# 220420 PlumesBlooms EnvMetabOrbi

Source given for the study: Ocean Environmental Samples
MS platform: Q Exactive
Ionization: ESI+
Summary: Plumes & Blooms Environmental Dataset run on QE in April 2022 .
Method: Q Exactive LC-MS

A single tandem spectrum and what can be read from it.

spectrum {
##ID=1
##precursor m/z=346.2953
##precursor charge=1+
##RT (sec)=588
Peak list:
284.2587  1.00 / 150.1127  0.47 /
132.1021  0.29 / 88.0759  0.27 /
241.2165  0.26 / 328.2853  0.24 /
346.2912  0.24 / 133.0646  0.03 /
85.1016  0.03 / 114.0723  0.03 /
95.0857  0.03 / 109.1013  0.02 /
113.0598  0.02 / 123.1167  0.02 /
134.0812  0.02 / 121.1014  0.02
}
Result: Ion C19H40NO4+, likely [M+H]+ of C19H39NO4; structure open.
Fragment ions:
- m/z 88.0759 C4H10NO+
- m/z 132.1021 C6H14NO2+
- m/z 150.1127 C6H16NO3+
- m/z 241.2165 C15H29O2+
- m/z 284.2587 C17H34NO2+ (loss of C2H6O2)
- m/z 328.2853 C19H38NO3+ (loss of H2O)
Structure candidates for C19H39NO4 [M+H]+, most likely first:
- CCCCCCCCCCCCC(=O)N(CCO)CCOCCO (in silico) 0.19
- CCCCCCCCCCCCC(=O)OCCN(CCO)CCO (in silico) 0.05
- not listed 0.76
